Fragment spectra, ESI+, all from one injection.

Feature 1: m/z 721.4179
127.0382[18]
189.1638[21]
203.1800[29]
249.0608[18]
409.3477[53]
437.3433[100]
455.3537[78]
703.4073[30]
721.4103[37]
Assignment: C39H61O12+; most likely C39H60O12 as [M+H]+. No structure assigned. Class: Prenol lipids.
Peak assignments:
  m/z 189.1638 C14H21+
  m/z 203.1800 C15H23+
  m/z 249.0608 C9H13O8+
  m/z 409.3477 C29H45O+
  m/z 437.3433 C30H45O2+
  m/z 455.3537 C30H47O3+
  m/z 703.4073 C39H59O11+ loss of H2O
  m/z 721.4103 precursor

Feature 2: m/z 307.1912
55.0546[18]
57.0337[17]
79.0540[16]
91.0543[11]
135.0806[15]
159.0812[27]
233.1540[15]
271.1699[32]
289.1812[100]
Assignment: The ion is C18H27O4+.
Peak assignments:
  m/z 55.0546 C4H7+
  m/z 57.0337 C3H5O+
  m/z 79.0540 C6H7+
  m/z 91.0543 C7H7+
  m/z 135.0806 C9H11O+
  m/z 159.0812 C11H11O+
  m/z 233.1540 C15H21O2+ loss of C3H6O2
  m/z 271.1699 C18H23O2+ loss of 2 H2O
  m/z 289.1812 C18H25O3+ loss of H2O

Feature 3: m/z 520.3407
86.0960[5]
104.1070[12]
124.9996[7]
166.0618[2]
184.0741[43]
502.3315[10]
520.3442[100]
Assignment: Lipid: LPC 18:2 (C26H50NO7P, [M+H]+).
Peak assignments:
  m/z 86.0960 C5H12N+
  m/z 104.1070 C5H14NO+
  m/z 124.9996 C2H6O4P+
  m/z 184.0741 C5H15NO4P+
  m/z 502.3315 C26H49NO6P+ loss of H2O
  m/z 520.3442 precursor

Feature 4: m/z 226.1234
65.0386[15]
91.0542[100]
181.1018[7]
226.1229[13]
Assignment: The ion is C15H16NO+.
Peak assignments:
  m/z 65.0386 C5H5+
  m/z 91.0542 C7H7+
  m/z 181.1018 C14H13+ loss of CH3NO
  m/z 226.1229 precursor

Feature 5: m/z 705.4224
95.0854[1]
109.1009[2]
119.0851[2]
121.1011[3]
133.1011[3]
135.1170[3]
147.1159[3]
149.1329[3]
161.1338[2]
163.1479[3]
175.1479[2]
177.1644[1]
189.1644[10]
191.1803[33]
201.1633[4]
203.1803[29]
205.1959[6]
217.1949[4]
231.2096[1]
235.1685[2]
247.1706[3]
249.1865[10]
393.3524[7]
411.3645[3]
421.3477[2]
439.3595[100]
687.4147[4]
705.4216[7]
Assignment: C39H61O11+; most likely C39H60O11 as [M+H]+. No structure assigned. Class: Prenol lipids.
Peak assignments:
  m/z 189.1644 C14H21+
  m/z 191.1803 C14H23+
  m/z 203.1803 C15H23+
  m/z 205.1959 C15H25+
  m/z 249.1865 C16H25O2+
  m/z 393.3524 C29H45+
  m/z 439.3595 C30H47O2+
  m/z 705.4216 precursor

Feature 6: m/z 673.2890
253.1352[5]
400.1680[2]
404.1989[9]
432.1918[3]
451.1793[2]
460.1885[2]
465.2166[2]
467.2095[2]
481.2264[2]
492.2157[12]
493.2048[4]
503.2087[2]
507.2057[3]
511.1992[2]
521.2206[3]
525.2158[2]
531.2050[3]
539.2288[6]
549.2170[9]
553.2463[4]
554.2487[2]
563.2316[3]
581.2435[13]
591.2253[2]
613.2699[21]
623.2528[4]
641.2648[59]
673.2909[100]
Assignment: C36H41N4O9+; most likely C36H40N4O9 as [M+H]+. No structure assigned. Class: Tetrapyrroles and derivatives.
Peak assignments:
  m/z 253.1352 C16H17N2O+
  m/z 432.1918 C25H26N3O4+
  m/z 549.2170 C34H31NO6+•
  m/z 554.2487 C29H36N3O8+
  m/z 581.2435 C33H33N4O6+ loss of C3H8O3
  m/z 613.2699 C34H37N4O7+ loss of C2H4O2
  m/z 623.2528 C35H35N4O7+ loss of CH6O2
  m/z 641.2648 C35H37N4O8+ loss of CH4O
  m/z 673.2909 precursor

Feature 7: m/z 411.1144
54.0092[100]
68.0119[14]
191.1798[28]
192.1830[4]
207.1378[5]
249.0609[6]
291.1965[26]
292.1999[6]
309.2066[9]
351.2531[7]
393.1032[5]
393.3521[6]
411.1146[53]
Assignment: Not annotated.

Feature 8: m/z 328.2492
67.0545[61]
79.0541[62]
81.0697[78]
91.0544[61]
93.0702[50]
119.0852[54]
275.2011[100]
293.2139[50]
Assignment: Ion formula probably C18H34NO4+.
Peak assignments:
  m/z 67.0545 C5H7+
  m/z 79.0541 C6H7+
  m/z 81.0697 C6H9+
  m/z 91.0544 C7H7+
  m/z 93.0702 C7H9+
  m/z 119.0852 C9H11+
  m/z 275.2011 C18H27O2+ loss of 2 H2O + NH3

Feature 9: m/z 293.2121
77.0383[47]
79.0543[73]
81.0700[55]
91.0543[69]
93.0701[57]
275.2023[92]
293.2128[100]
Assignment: The ion is C18H29O3+.
Peak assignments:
  m/z 77.0383 C6H5+
  m/z 79.0543 C6H7+
  m/z 81.0700 C6H9+
  m/z 91.0543 C7H7+
  m/z 93.0701 C7H9+
  m/z 275.2023 C18H27O2+ loss of H2O
  m/z 293.2128 precursor

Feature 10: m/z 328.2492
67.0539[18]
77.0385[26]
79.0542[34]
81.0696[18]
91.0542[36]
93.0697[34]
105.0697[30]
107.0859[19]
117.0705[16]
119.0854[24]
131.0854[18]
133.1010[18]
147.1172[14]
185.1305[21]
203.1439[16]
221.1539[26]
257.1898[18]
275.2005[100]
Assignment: The ion is C18H34NO4+.
Peak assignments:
  m/z 67.0539 C5H7+
  m/z 77.0385 C6H5+
  m/z 79.0542 C6H7+
  m/z 81.0696 C6H9+
  m/z 91.0542 C7H7+
  m/z 93.0697 C7H9+
  m/z 105.0697 C8H9+
  m/z 107.0859 C8H11+
  m/z 117.0705 C9H9+
  m/z 119.0854 C9H11+
  m/z 131.0854 C10H11+
  m/z 133.1010 C10H13+
  m/z 147.1172 C11H15+
  m/z 257.1898 C18H25O+ loss of H9NO3
  m/z 275.2005 C18H27O2+ loss of 2 H2O + NH3

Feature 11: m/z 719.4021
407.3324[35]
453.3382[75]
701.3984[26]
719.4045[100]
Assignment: The ion is C39H59O12+. Class: Prenol lipids.
Peak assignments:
  m/z 407.3324 C29H43O+
  m/z 453.3382 C30H45O3+
  m/z 719.4045 precursor

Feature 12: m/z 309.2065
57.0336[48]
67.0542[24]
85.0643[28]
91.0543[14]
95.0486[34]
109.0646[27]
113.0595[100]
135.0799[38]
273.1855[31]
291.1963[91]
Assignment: The ion is C18H29O4+.
Peak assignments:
  m/z 57.0336 C3H5O+
  m/z 67.0542 C5H7+
  m/z 85.0643 C5H9O+
  m/z 91.0543 C7H7+
  m/z 95.0486 C6H7O+
  m/z 109.0646 C7H9O+
  m/z 113.0595 C6H9O2+
  m/z 135.0799 C9H11O+
  m/z 273.1855 C18H25O2+ loss of 2 H2O
  m/z 291.1963 C18H27O3+ loss of H2O
Candidates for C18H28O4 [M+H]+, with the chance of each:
  9-L1-PhytoP (LMFA02030005), CCC1=C(C=CC(O)CCCCCCCC(=O)O)CCC1=O, p=11%
  something else, p=89%

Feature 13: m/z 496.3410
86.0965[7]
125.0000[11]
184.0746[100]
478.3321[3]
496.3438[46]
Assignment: The ion is C24H51NO7P+. Class: Glycerophospholipids.
Peak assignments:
  m/z 86.0965 C5H12N+
  m/z 125.0000 C2H6O4P+
  m/z 184.0746 C5H15NO4P+
  m/z 496.3438 precursor

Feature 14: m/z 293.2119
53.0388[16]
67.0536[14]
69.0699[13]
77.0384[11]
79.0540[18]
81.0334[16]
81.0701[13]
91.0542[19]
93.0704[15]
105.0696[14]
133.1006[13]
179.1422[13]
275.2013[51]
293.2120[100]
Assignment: The ion is C18H29O3+.
Peak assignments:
  m/z 53.0388 C4H5+
  m/z 67.0536 C5H7+
  m/z 69.0699 C5H9+
  m/z 77.0384 C6H5+
  m/z 79.0540 C6H7+
  m/z 81.0334 C5H5O+
  m/z 81.0701 C6H9+
  m/z 91.0542 C7H7+
  m/z 93.0704 C7H9+
  m/z 105.0696 C8H9+
  m/z 133.1006 C10H13+
  m/z 275.2013 C18H27O2+ loss of H2O
  m/z 293.2120 precursor

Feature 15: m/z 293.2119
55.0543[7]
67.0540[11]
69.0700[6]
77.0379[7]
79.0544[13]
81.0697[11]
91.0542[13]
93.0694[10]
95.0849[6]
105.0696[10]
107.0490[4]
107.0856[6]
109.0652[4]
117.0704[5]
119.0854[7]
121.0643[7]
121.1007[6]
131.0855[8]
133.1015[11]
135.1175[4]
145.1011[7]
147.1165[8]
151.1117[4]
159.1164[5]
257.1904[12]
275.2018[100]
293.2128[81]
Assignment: The ion is C18H29O3+. Class: Fatty Acyls.
Peak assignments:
  m/z 55.0543 C4H7+
  m/z 67.0540 C5H7+
  m/z 69.0700 C5H9+
  m/z 77.0379 C6H5+
  m/z 79.0544 C6H7+
  m/z 81.0697 C6H9+
  m/z 91.0542 C7H7+
  m/z 93.0694 C7H9+
  m/z 95.0849 C7H11+
  m/z 105.0696 C8H9+
  m/z 107.0856 C8H11+
  m/z 117.0704 C9H9+
  m/z 119.0854 C9H11+
  m/z 121.0643 C8H9O+
  m/z 121.1007 C9H13+
  m/z 131.0855 C10H11+
  m/z 133.1015 C10H13+
  m/z 145.1011 C11H13+
  m/z 147.1165 C11H15+
  m/z 151.1117 C10H15O+
  m/z 159.1164 C12H15+
  m/z 257.1904 C18H25O+ loss of 2 H2O
  m/z 275.2018 C18H27O2+ loss of H2O
  m/z 293.2128 precursor

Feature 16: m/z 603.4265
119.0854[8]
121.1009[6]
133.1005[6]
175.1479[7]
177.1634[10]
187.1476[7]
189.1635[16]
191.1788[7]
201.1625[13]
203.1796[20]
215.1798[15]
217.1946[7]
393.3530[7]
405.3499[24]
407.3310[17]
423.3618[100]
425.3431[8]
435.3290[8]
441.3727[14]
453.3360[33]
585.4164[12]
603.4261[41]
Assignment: The ion is C36H59O7+. Class: Prenol lipids.
Peak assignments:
  m/z 119.0854 C9H11+
  m/z 121.1009 C9H13+
  m/z 133.1005 C10H13+
  m/z 175.1479 C13H19+
  m/z 177.1634 C13H21+
  m/z 187.1476 C14H19+
  m/z 189.1635 C14H21+
  m/z 191.1788 C14H23+
  m/z 203.1796 C15H23+
  m/z 215.1798 C16H23+
  m/z 217.1946 C16H25+
  m/z 393.3530 C29H45+
  m/z 407.3310 C29H43O+
  m/z 423.3618 C30H47O+
  m/z 425.3431 C29H45O2+
  m/z 441.3727 C30H49O2+
  m/z 453.3360 C30H45O3+
  m/z 585.4164 C36H57O6+ loss of H2O
  m/z 603.4261 precursor

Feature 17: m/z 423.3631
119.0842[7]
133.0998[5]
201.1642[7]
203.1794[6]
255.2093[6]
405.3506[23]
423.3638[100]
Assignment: The ion is C30H47O+. Possibly formed in the source.
Peak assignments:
  m/z 201.1642 C15H21+
  m/z 203.1794 C15H23+
  m/z 405.3506 C30H45+ loss of H2O
  m/z 423.3638 precursor

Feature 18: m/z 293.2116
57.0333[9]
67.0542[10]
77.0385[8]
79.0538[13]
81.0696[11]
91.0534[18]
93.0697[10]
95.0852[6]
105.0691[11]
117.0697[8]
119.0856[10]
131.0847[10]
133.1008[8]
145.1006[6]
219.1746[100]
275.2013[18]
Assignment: The ion is C18H29O3+.
Peak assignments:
  m/z 57.0333 C3H5O+
  m/z 67.0542 C5H7+
  m/z 77.0385 C6H5+
  m/z 79.0538 C6H7+
  m/z 81.0696 C6H9+
  m/z 91.0534 C7H7+
  m/z 93.0697 C7H9+
  m/z 95.0852 C7H11+
  m/z 117.0697 C9H9+
  m/z 119.0856 C9H11+
  m/z 133.1008 C10H13+
  m/z 145.1006 C11H13+
  m/z 219.1746 C15H23O+ loss of C3H6O2
  m/z 275.2013 C18H27O2+ loss of H2O

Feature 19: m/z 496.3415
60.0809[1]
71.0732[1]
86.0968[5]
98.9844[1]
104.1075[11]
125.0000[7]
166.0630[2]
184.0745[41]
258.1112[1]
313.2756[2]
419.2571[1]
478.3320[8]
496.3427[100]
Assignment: LPC 16:0, C24H50NO7P, [M+H]+; lysophosphatidylcholine by its class-specific fragments. Branching and the place of the chain on the backbone are not determined.
Peak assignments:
  m/z 86.0968 C5H12N+
  m/z 104.1075 C5H14NO+
  m/z 125.0000 C2H6O4P+
  m/z 166.0630 C5H13NO3P+
  m/z 184.0745 C5H15NO4P+
  m/z 313.2756 C19H37O3+
  m/z 478.3320 C24H49NO6P+ loss of H2O
  m/z 496.3427 precursor

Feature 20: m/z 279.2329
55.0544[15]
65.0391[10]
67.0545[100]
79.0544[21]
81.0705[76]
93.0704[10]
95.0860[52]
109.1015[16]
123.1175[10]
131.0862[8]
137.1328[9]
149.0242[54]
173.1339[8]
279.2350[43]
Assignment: The ion is C18H31O2+. Class: Fatty Acyls.
Peak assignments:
  m/z 55.0544 C4H7+
  m/z 65.0391 C5H5+
  m/z 67.0545 C5H7+
  m/z 79.0544 C6H7+
  m/z 81.0705 C6H9+
  m/z 93.0704 C7H9+
  m/z 95.0860 C7H11+
  m/z 109.1015 C8H13+
  m/z 123.1175 C9H15+
  m/z 131.0862 C10H11+
  m/z 137.1328 C10H17+
  m/z 279.2350 precursor

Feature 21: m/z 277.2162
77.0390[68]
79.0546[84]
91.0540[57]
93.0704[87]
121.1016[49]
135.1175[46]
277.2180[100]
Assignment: The ion is C18H29O2+. Class: Fatty Acyls.
Peak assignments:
  m/z 77.0390 C6H5+
  m/z 79.0546 C6H7+
  m/z 91.0540 C7H7+
  m/z 93.0704 C7H9+
  m/z 121.1016 C9H13+
  m/z 135.1175 C10H15+
  m/z 277.2180 precursor

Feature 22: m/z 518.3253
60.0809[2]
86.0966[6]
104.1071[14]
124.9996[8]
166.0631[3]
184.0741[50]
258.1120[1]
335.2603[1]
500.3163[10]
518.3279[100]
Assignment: lysophosphatidylcholine; LPC 18:3; C26H48NO7P; [M+H]+.
Peak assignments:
  m/z 86.0966 C5H12N+
  m/z 104.1071 C5H14NO+
  m/z 124.9996 C2H6O4P+
  m/z 166.0631 C5H13NO3P+
  m/z 184.0741 C5H15NO4P+
  m/z 500.3163 C26H47NO6P+ loss of H2O
  m/z 518.3279 precursor
